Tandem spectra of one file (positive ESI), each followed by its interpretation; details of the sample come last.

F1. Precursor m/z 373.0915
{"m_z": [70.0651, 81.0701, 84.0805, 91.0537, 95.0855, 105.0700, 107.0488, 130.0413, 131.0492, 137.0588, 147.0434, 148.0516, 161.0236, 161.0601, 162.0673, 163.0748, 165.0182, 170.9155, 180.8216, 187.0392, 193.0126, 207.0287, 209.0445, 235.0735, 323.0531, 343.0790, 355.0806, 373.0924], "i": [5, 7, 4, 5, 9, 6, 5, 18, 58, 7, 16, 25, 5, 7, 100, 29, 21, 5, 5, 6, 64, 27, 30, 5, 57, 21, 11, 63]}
Likely formula C19H16O8 ([M+H]+, ion C19H17O8+). Likely class: Coumarinolignans. It comes off at 3.4 min.
Peak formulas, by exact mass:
81.0701 C6H9+
91.0537 C7H7+
95.0855 C7H11+
105.0700 C8H9+
107.0488 C7H7O+
130.0413 C9H6O+•
131.0492 C9H7O+
137.0588 C8H9O2+
147.0434 C9H7O2+
148.0516 C9H8O2+•
161.0236 C9H5O3+
161.0601 C10H9O2+
162.0673 C10H10O2+•
163.0748 C10H11O2+
165.0182 C8H5O4+
187.0392 C11H7O3+ loss of C8H10O5
193.0126 C9H5O5+ loss of C10H12O3
207.0287 C10H7O5+ loss of C9H10O3
209.0445 C10H9O5+ loss of C9H8O3
355.0806 C19H15O7+ loss of H2O
373.0924 C19H17O8+ precursor

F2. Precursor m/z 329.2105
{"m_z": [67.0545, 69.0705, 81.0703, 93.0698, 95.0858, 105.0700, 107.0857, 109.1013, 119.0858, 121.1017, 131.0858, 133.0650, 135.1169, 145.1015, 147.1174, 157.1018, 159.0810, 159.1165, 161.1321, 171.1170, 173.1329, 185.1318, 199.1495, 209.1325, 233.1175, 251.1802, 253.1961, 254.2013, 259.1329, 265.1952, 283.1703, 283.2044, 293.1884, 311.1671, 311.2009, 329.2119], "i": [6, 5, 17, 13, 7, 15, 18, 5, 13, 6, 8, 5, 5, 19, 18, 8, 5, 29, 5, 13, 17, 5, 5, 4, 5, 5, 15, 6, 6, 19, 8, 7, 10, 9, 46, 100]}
Level 3: related to the [M+H]+ ion of Resibufogenin, CC12CCC(O)CC1CCC1C2CCC2(C)C(c3ccc(=O)oc3)CC3OC312, with -C3H4O (-56.0262 Da). So [M+H]+ of C21H28O3. The link is tentative. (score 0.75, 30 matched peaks). It comes off at 3.4 min.
Peak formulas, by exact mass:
67.0545 C5H7+
81.0703 C6H9+
93.0698 C7H9+
95.0858 C7H11+
105.0700 C8H9+
107.0857 C8H11+
109.1013 C8H13+
119.0858 C9H11+
121.1017 C9H13+
131.0858 C10H11+ loss of C11H18O3
135.1169 C10H15+ loss of C11H14O3
145.1015 C11H13+ loss of C10H16O3
147.1174 C11H15+ loss of C10H14O3
157.1018 C12H13+ loss of C9H16O3
159.0810 C11H11O+ loss of C10H18O2
159.1165 C12H15+ loss of C9H14O3
161.1321 C12H17+ loss of C9H12O3
171.1170 C13H15+ loss of C8H14O3
173.1329 C13H17+ loss of C8H12O3
185.1318 C14H17+ loss of C7H12O3
265.1952 C20H25+ loss of CH2O2 + H2O
283.2044 C20H27O+ loss of CH2O2
293.1884 C21H25O+ loss of 2 H2O
311.2009 C21H27O2+ loss of H2O
329.2119 C21H29O3+ precursor

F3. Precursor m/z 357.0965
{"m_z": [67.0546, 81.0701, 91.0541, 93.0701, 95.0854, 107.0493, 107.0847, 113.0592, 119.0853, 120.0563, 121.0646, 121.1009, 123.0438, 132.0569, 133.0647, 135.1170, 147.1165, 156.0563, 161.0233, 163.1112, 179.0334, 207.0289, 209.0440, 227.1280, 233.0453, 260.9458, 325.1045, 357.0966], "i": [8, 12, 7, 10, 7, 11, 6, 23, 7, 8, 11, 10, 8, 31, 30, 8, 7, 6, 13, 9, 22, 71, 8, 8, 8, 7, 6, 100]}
Likely formula C19H16O7 ([M+H]+, ion C19H17O7+). It comes off at 3.8 min.
Ranked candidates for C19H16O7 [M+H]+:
COc1cc(C2COc3c(c(OC)cc4ccc(=O)oc34)O2)ccc1O 0.34
O=C(O)c1cc(=O)c2ccc(OCC(O)COc3ccccc3)cc2o1 0.08
not listed 0.58
Peak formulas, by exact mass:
67.0546 C5H7+
81.0701 C6H9+
91.0541 C7H7+
93.0701 C7H9+
95.0854 C7H11+
107.0493 C7H7O+
107.0847 C8H11+
113.0592 C6H9O2+
119.0853 C9H11+
120.0563 C8H8O+•
121.0646 C8H9O+
123.0438 C7H7O2+
132.0569 C9H8O+•
133.0647 C9H9O+
161.0233 C9H5O3+ loss of C10H12O4
179.0334 C9H7O4+ loss of C10H10O3
207.0289 C10H7O5+ loss of C9H10O2
209.0440 C10H9O5+ loss of C9H8O2
357.0966 C19H17O7+ precursor

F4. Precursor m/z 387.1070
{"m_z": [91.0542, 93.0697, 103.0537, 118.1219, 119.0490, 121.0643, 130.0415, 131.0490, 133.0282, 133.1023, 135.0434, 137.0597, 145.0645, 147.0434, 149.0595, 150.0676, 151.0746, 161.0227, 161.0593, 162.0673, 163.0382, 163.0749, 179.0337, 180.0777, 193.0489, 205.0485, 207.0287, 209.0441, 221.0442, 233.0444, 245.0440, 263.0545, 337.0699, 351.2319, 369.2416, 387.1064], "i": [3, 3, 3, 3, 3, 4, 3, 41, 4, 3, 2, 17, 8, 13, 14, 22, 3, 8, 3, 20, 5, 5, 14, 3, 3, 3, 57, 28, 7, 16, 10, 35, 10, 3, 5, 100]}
[M+H]+ of C20H18O8: Cleomiscosin A, COc1cc(C2Oc3c(OC)cc4ccc(=O)oc4c3OC2CO)ccc1O, or an isomer much like it. Likely class: Coumarinolignans. It comes off at 3.8 min.
Ranked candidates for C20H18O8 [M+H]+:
Cleomiscosin B, COc1cc(C2Oc3c(c(OC)cc4ccc(=O)oc34)OC2CO)ccc1O 0.13
Cleomiscosin A, COc1cc(C2Oc3c(OC)cc4ccc(=O)oc4c3OC2CO)ccc1O 0.12
not listed 0.75
Peak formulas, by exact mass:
91.0542 C7H7+
93.0697 C7H9+
103.0537 C8H7+
119.0490 C8H7O+
121.0643 C8H9O+
131.0490 C9H7O+
133.0282 C8H5O2+
135.0434 C8H7O2+
137.0597 C8H9O2+
145.0645 C10H9O+
147.0434 C9H7O2+
149.0595 C9H9O2+
150.0676 C9H10O2+•
151.0746 C9H11O2+
161.0227 C9H5O3+
161.0593 C10H9O2+
162.0673 C10H10O2+•
163.0382 C9H7O3+
163.0749 C10H11O2+
179.0337 C9H7O4+
193.0489 C10H9O4+ loss of C10H10O4
205.0485 C11H9O4+ loss of C9H10O4
207.0287 C10H7O5+ loss of C10H12O3
209.0441 C10H9O5+ loss of C10H10O3
221.0442 C11H9O5+ loss of C9H10O3
233.0444 C12H9O5+ loss of C8H10O3
245.0440 C13H9O5+ loss of C7H10O3
263.0545 C13H11O6+ loss of C7H8O2
337.0699 C19H13O6+ loss of CH6O2
387.1064 C20H19O8+ precursor

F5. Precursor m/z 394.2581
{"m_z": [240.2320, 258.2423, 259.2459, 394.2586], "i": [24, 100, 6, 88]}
Formula only (level 4): C22H35NO5, [M+H]+. It comes off at 4.3 min.
Peak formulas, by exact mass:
240.2320 C15H30NO+ loss of C7H6O4
258.2423 C15H32NO2+ loss of C7H4O3
394.2586 C22H36NO5+ precursor

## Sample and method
Source: Mus musculus
Mass spectrometer: Q Exactive
Material: stool
Method: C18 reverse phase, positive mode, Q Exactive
Latitude and longitude as deposited: 42.06 N, 87.67 W
Time: surgery
Sleep: sleep deprivation
Extract: methanol-water (1:1)
Strain: C57BL/6N
Treatment: MV
Dataset: ONR Primary - Stool
